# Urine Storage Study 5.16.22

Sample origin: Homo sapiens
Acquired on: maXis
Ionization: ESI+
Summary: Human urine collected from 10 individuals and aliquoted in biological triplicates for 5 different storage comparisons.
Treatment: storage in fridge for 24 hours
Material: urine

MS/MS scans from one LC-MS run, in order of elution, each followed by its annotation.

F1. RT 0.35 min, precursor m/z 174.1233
    69.0328 -- 8 C4H5O+
    71.0609 -- 52 C3H7N2+
    72.0622 -- 4
    84.0445 -- 7 C4H6NO+ (C3H10N2O lost)
    84.0835 -- 3
    86.0600 -- 21 C4H8NO+ (C3H8N2O lost)
    87.0442 -- 86 C4H7O2+ (C3H9N3 lost)
    88.0462 -- 4
    88.0865 -- 9 C3H10N3+ (C4H6O2 lost)
    97.0744 -- 6
    103.0518 -- 3
    104.0704 -- 6 C4H10NO2+ (C3H6N2 lost)
    111.0561 -- 7
    114.0557 -- 4
    117.0551 -- 3
    125.0708 -- 23 C6H9N2O+ (CH7NO lost)
    126.0732 -- 5
    130.0652 -- 14
    130.1238 -- 5
    131.0653 -- 5
    132.0445 -- 5
    132.0730 -- 4
    140.8948 -- 5
    143.0813 -- 3
    146.0580 -- 7
    156.1082 -- 5
    174.1227 -- 100 C7H16N3O2+ (precursor)
Likely formula C7H15N3O2 ([M+H]+, ion C7H16N3O2+). Class: Carboxylic acids and derivatives. (p = 0.97)

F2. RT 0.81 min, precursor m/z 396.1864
    81.0696 -- 31 C6H9+
    113.0230 -- 7 C5H5O3+
    120.0796 -- 9
    121.0274 -- 11 C7H5O2+
    121.1012 -- 18 C9H13+
    137.0973 -- 12
    139.1115 -- 68 C9H15O+
    140.0456 -- 9
    140.1109 -- 11
    141.0152 -- 12
    144.0820 -- 15
    146.0597 -- 37
    159.0920 -- 11
    165.0899 -- 9 C10H13O2+
    167.1064 -- 54 C10H15O2+
    168.1126 -- 8
    181.0710 -- 30 C6H13O6+
    185.1172 -- 17 C10H17O3+
    188.0707 -- 100 C11H10NO2+
    189.0731 -- 23
    197.0669 -- 57 C9H11NO4+•
    198.0689 -- 16
    205.0959 -- 21
    207.1103 -- 64
    211.0574 -- 69
    218.0850 -- 7
    220.0915 -- 8
    266.0826 -- 7
Composition C16H30NO10+; not identified further. (p = 0.93)

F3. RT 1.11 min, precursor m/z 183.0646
    93.0331 -- 6 C6H5O+ (C3H6O3 lost)
    95.0120 -- 12 C5H3O2+ (C4H8O2 lost)
    96.0428 -- 4
    97.9662 -- 7
    109.0283 -- 100 C6H5O2+ (C3H6O2 lost)
    111.0451 -- 4
    123.0438 -- 6 C7H7O2+ (C2H4O2 lost)
    124.0503 -- 17
    126.0899 -- 5
    137.0252 -- 10
    138.0653 -- 5
    163.0585 -- 5
    181.0711 -- 9
Likely formula C9H10O4 ([M+H]+, ion C9H11O4+). (p = 0.96).
Ranked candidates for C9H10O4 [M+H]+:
- 0.23 Ethyl 3,4-dihydroxybenzoate, CCOC(=O)c1ccc(O)c(O)c1
- 0.05 ethyl 3-(furan-2-yl)-2-hydroxyprop-2-enoate, CCOC(=O)C(O)=Cc1ccco1
- 0.04 Methyl vanillate, COC(=O)c1ccc(O)c(OC)c1
- 0.68 other
